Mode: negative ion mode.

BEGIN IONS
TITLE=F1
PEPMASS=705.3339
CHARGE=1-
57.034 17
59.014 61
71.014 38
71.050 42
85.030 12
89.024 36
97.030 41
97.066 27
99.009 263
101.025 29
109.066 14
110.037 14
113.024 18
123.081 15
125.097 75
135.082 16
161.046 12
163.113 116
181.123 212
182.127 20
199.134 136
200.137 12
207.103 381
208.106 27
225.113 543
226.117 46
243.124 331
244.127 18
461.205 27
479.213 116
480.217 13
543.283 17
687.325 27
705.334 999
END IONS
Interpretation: Composition C33H53O16-; not identified further. Collision energy 27.5.
Peak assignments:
- m/z 59.014 C2H3O2-
- m/z 71.014 C3H3O2-
- m/z 71.050 C4H7O-
- m/z 89.024 C3H5O3-
- m/z 97.030 C5H5O2-
- m/z 97.066 C6H9O-
- m/z 99.009 C4H3O3-
- m/z 101.025 C4H5O3-
- m/z 125.097 C8H13O-
- m/z 163.113 C11H15O-
- m/z 181.123 C11H17O2-
- m/z 199.134 C11H19O3-
- m/z 207.103 C12H15O3-
- m/z 225.113 C12H17O4-
- m/z 243.124 C12H19O5-
- m/z 461.205 C21H33O11-
- m/z 479.213 C21H35O12-
- m/z 687.325 C33H51O15- loss of H2O
- m/z 705.334 C33H53O16- (precursor)

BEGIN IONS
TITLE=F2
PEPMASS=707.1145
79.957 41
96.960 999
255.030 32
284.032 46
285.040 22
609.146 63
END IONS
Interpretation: Not annotated. Collision energy 27.5.

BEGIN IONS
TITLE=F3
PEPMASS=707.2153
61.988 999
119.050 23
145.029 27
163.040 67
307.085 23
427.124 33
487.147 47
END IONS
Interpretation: No confident match or formula. Collision energy 27.5.

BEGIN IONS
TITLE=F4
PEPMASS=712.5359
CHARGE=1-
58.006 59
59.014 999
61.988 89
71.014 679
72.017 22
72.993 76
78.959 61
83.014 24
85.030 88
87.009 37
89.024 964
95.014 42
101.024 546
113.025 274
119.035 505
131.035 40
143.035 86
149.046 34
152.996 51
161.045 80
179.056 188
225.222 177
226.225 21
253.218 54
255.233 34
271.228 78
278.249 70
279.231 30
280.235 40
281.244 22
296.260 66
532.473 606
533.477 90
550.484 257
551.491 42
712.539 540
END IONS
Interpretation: Likely formula C40H75NO9 ([M-H]-, ion C40H74NO9-). Collision energy 27.5.
Peak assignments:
- m/z 59.014 C2H3O2-
- m/z 71.014 C3H3O2-
- m/z 72.993 C2HO3-
- m/z 85.030 C4H5O2-
- m/z 89.024 C3H5O3-
- m/z 95.014 C5H3O2-
- m/z 101.024 C4H5O3-
- m/z 113.025 C5H5O3-
- m/z 119.035 C4H7O4-
- m/z 131.035 C5H7O4-
- m/z 143.035 C6H7O4-
- m/z 161.045 C6H9O5-
- m/z 179.056 C6H11O6-
- m/z 225.222 C15H29O-
- m/z 253.218 C16H29O2-
- m/z 271.228 C16H31O3-
- m/z 296.260 C18H34NO2-
- m/z 532.473 C34H62NO3-
- m/z 712.539 C40H74NO9- (precursor)

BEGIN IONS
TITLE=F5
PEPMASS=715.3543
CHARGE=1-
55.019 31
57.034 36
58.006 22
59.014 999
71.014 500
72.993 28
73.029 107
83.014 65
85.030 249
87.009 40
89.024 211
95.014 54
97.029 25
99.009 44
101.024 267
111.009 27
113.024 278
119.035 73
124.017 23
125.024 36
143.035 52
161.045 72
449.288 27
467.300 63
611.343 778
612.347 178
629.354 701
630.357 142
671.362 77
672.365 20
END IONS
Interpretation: Level 3: related to the [M-H]- ion of a known compound, C=C1C(OC2OC(CO)C(O)C(O)C2O)CC2C(C)(C)C(O)CCC2(C)C1CCC(C)=CCOC(=O)CC(=O)O, with +C6H10O4 (+146.0579 Da). So [M-H]- of C35H56O15. The link is tentative. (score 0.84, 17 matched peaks). Collision energy 27.5.
Peak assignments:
- m/z 55.019 C3H3O-
- m/z 57.034 C3H5O-
- m/z 59.014 C2H3O2-
- m/z 71.014 C3H3O2-
- m/z 73.029 C3H5O2-
- m/z 83.014 C4H3O2-
- m/z 85.030 C4H5O2-
- m/z 87.009 C3H3O3-
- m/z 89.024 C3H5O3-
- m/z 95.014 C5H3O2-
- m/z 97.029 C5H5O2-
- m/z 99.009 C4H3O3-
- m/z 101.024 C4H5O3-
- m/z 113.024 C5H5O3-
- m/z 119.035 C4H7O4-
- m/z 125.024 C6H5O3-
- m/z 143.035 C6H7O4-
- m/z 161.045 C6H9O5-
- m/z 611.343 C32H51O11-
- m/z 629.354 C32H53O12- loss of C3H2O3

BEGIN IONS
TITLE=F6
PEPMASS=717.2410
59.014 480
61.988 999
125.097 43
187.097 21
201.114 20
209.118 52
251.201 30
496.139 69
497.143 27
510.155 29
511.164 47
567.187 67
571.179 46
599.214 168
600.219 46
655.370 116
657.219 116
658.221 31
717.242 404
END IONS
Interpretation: Unassigned. Collision energy 27.5.

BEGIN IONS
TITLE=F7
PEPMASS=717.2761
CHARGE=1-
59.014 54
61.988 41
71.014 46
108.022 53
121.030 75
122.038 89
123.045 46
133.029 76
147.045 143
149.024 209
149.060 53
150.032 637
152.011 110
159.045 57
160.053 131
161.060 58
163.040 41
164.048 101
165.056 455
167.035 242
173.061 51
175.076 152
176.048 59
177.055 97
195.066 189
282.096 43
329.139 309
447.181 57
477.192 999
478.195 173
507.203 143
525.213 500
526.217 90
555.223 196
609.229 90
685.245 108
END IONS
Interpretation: Likely formula C36H46O15 ([M-H]-, ion C36H45O15-). Collision energy 27.5.
Peak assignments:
- m/z 59.014 C2H3O2-
- m/z 71.014 C3H3O2-
- m/z 121.030 C7H5O2-
- m/z 123.045 C7H7O2-
- m/z 133.029 C8H5O2-
- m/z 147.045 C9H7O2-
- m/z 149.024 C8H5O3-
- m/z 149.060 C9H9O2-
- m/z 150.032 C8H6O3-•
- m/z 152.011 C7H4O4-•
- m/z 159.045 C10H7O2-
- m/z 160.053 C10H8O2-•
- m/z 161.060 C10H9O2-
- m/z 163.040 C9H7O3-
- m/z 164.048 C9H8O3-•
- m/z 165.056 C9H9O3-
- m/z 167.035 C8H7O4-
- m/z 173.061 C11H9O2-
- m/z 175.076 C11H11O2-
- m/z 177.055 C10H9O3-
- m/z 195.066 C10H11O4-
- m/z 477.192 C28H29O7-
- m/z 507.203 C29H31O8-
- m/z 525.213 C29H33O9-

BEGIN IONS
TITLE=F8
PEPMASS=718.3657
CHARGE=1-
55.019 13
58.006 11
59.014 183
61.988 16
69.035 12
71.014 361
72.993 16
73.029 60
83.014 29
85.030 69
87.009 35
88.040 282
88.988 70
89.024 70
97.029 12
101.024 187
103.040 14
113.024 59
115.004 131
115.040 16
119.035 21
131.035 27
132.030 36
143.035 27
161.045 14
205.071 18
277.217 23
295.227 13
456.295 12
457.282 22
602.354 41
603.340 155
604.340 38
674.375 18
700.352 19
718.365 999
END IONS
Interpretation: Level 4: C34H56NO15-. Collision energy 27.5.
Peak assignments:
- m/z 59.014 C2H3O2-
- m/z 71.014 C3H3O2-
- m/z 72.993 C2HO3-
- m/z 73.029 C3H5O2-
- m/z 83.014 C4H3O2-
- m/z 85.030 C4H5O2-
- m/z 87.009 C3H3O3-
- m/z 88.040 C3H6NO2-
- m/z 88.988 C2HO4-
- m/z 89.024 C3H5O3-
- m/z 101.024 C4H5O3-
- m/z 113.024 C5H5O3-
- m/z 115.004 C4H3O4-
- m/z 115.040 C5H7O3-
- m/z 119.035 C4H7O4-
- m/z 131.035 C5H7O4-
- m/z 132.030 C4H6NO4-
- m/z 143.035 C6H7O4-
- m/z 205.071 C8H13O6-
- m/z 277.217 C18H29O2-
- m/z 457.282 C24H41O8-
- m/z 603.340 C30H51O12-
- m/z 674.375 C33H56NO13- loss of CO2
- m/z 718.365 C34H56NO15- (precursor)

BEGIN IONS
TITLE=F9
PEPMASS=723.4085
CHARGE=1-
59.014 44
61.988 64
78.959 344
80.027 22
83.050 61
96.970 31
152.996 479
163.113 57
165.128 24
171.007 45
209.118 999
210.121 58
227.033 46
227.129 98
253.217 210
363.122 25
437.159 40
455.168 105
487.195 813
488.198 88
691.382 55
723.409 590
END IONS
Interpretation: Likely formula C35H65O13P ([M-H]-, ion C35H64O13P-). Collision energy 27.5.
Peak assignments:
- m/z 59.014 C2H3O2-
- m/z 78.959 O3P-
- m/z 83.050 C5H7O-
- m/z 152.996 C3H6O5P-
- m/z 163.113 C11H15O-
- m/z 171.007 C3H8O6P-
- m/z 209.118 C12H17O3-
- m/z 227.033 C6H12O7P-
- m/z 227.129 C12H19O4-
- m/z 253.217 C16H29O2-
- m/z 437.159 C18H30O10P-
- m/z 487.195 C19H36O12P-
- m/z 723.409 C35H64O13P- (precursor)

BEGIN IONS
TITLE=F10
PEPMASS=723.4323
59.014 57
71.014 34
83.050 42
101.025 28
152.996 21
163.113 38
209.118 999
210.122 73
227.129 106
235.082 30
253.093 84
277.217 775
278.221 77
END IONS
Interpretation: No confident match or formula. Collision energy 27.5.

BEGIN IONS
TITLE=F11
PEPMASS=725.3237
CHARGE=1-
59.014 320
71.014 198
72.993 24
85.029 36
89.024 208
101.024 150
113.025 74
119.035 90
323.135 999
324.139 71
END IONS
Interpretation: Precursor ion composition C32H53O18-; no structure assigned. Collision energy 27.5.
Peak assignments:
- m/z 59.014 C2H3O2-
- m/z 71.014 C3H3O2-
- m/z 89.024 C3H5O3-
- m/z 101.024 C4H5O3-
- m/z 113.025 C5H5O3-
- m/z 119.035 C4H7O4-
- m/z 323.135 C13H23O9-

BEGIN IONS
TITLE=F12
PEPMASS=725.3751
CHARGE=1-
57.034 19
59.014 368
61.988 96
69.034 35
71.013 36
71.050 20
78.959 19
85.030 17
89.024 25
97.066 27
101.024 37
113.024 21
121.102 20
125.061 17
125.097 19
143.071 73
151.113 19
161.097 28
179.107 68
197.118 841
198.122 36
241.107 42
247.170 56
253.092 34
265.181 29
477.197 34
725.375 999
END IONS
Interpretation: Composition C37H57O14-; not identified further. Collision energy 27.5.
Peak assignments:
- m/z 59.014 C2H3O2-
- m/z 69.034 C4H5O-
- m/z 71.013 C3H3O2-
- m/z 101.024 C4H5O3-
- m/z 143.071 C7H11O3-
- m/z 179.107 C11H15O2-
- m/z 197.118 C11H17O3-
- m/z 725.375 C37H57O14- (precursor)

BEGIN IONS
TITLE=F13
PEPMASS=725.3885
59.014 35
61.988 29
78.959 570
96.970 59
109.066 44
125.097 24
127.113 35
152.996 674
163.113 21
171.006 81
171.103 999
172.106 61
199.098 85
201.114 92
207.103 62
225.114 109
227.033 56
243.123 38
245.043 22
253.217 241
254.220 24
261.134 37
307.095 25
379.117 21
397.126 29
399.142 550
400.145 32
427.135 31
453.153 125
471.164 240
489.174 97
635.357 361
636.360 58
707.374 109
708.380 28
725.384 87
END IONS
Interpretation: No annotation. Collision energy 27.5.

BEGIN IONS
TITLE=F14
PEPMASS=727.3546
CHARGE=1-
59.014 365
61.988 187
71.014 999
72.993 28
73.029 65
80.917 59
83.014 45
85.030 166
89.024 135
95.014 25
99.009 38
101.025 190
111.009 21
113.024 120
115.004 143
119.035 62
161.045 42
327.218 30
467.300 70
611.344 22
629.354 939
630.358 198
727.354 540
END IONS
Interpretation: Composition C36H55O15-; not identified further. Collision energy 27.5.
Peak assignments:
- m/z 59.014 C2H3O2-
- m/z 71.014 C3H3O2-
- m/z 73.029 C3H5O2-
- m/z 83.014 C4H3O2-
- m/z 85.030 C4H5O2-
- m/z 89.024 C3H5O3-
- m/z 101.025 C4H5O3-
- m/z 113.024 C5H5O3-
- m/z 115.004 C4H3O4-
- m/z 119.035 C4H7O4-
- m/z 161.045 C6H9O5-
- m/z 629.354 C32H53O12- loss of C4H2O3
- m/z 727.354 C36H55O15- (precursor)

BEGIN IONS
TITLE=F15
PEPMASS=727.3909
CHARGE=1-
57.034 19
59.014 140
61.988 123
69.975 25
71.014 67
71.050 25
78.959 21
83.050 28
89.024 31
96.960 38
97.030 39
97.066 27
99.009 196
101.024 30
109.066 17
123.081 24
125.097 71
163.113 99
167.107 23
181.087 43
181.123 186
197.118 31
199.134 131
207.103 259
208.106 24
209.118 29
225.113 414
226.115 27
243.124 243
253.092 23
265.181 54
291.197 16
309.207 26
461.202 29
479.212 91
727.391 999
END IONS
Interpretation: Composition C37H59O14-; not identified further. Collision energy 27.5.
Peak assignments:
- m/z 57.034 C3H5O-
- m/z 59.014 C2H3O2-
- m/z 71.014 C3H3O2-
- m/z 71.050 C4H7O-
- m/z 83.050 C5H7O-
- m/z 89.024 C3H5O3-
- m/z 97.030 C5H5O2-
- m/z 97.066 C6H9O-
- m/z 99.009 C4H3O3-
- m/z 101.024 C4H5O3-
- m/z 109.066 C7H9O-
- m/z 123.081 C8H11O-
- m/z 125.097 C8H13O-
- m/z 163.113 C11H15O-
- m/z 167.107 C10H15O2-
- m/z 181.087 C10H13O3-
- m/z 181.123 C11H17O2-
- m/z 197.118 C11H17O3-
- m/z 199.134 C11H19O3-
- m/z 207.103 C12H15O3-
- m/z 209.118 C12H17O3-
- m/z 225.113 C12H17O4-
- m/z 243.124 C12H19O5-
- m/z 265.181 C16H25O3-
- m/z 309.207 C18H29O4-
- m/z 727.391 C37H59O14- (precursor)

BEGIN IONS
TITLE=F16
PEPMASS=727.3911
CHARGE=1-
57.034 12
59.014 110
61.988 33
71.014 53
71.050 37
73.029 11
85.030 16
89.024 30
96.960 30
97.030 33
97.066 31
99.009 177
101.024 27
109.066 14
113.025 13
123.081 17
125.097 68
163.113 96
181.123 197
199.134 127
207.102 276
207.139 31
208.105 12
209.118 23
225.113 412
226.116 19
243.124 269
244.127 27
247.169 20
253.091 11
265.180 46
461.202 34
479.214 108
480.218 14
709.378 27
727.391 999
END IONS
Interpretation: Composition C37H59O14-; not identified further. Collision energy 27.5.
Peak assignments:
- m/z 59.014 C2H3O2-
- m/z 71.014 C3H3O2-
- m/z 71.050 C4H7O-
- m/z 89.024 C3H5O3-
- m/z 97.030 C5H5O2-
- m/z 97.066 C6H9O-
- m/z 99.009 C4H3O3-
- m/z 101.024 C4H5O3-
- m/z 123.081 C8H11O-
- m/z 125.097 C8H13O-
- m/z 163.113 C11H15O-
- m/z 181.123 C11H17O2-
- m/z 199.134 C11H19O3-
- m/z 207.102 C12H15O3-
- m/z 207.139 C13H19O2-
- m/z 209.118 C12H17O3-
- m/z 225.113 C12H17O4-
- m/z 479.214 C21H35O12-
- m/z 727.391 C37H59O14- (precursor)

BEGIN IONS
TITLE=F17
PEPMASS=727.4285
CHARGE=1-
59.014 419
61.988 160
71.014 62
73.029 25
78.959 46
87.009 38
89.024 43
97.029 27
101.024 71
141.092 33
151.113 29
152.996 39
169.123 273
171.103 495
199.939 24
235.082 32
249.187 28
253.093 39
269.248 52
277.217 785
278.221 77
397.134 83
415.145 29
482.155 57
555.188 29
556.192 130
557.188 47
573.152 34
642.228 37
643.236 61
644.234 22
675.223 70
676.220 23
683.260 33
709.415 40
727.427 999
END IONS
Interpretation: Composition C38H63O13-; not identified further. Collision energy 27.5.
Peak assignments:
- m/z 59.014 C2H3O2-
- m/z 71.014 C3H3O2-
- m/z 87.009 C3H3O3-
- m/z 89.024 C3H5O3-
- m/z 101.024 C4H5O3-
- m/z 141.092 C8H13O2-
- m/z 169.123 C10H17O2-
- m/z 171.103 C9H15O3-
- m/z 253.093 C9H17O8-
- m/z 277.217 C18H29O2-
- m/z 727.427 C38H63O13- (precursor)

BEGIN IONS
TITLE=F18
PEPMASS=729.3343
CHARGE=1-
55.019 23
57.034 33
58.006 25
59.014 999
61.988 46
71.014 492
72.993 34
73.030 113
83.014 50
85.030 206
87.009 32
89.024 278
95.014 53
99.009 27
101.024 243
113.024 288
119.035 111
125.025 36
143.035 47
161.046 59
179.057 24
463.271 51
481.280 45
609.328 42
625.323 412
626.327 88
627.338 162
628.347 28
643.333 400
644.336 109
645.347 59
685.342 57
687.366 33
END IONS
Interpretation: Likely formula C35H54O16 ([M-H]-, ion C35H53O16-). Collision energy 27.5.
Peak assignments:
- m/z 59.014 C2H3O2-
- m/z 71.014 C3H3O2-
- m/z 73.030 C3H5O2-
- m/z 83.014 C4H3O2-
- m/z 85.030 C4H5O2-
- m/z 89.024 C3H5O3-
- m/z 95.014 C5H3O2-
- m/z 101.024 C4H5O3-
- m/z 113.024 C5H5O3-
- m/z 119.035 C4H7O4-
- m/z 143.035 C6H7O4-
- m/z 161.046 C6H9O5-
- m/z 463.271 C26H39O7-
- m/z 609.328 C32H49O11-
- m/z 625.323 C32H49O12-
- m/z 627.338 C32H51O12-
- m/z 643.333 C32H51O13- loss of C3H2O3

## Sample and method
Organism listed for the study: Lycium chinense
Acquired on: Q Exactive
Dataset: Reference metabolome of Lycium chinense, several tissues, redundant spectra removed
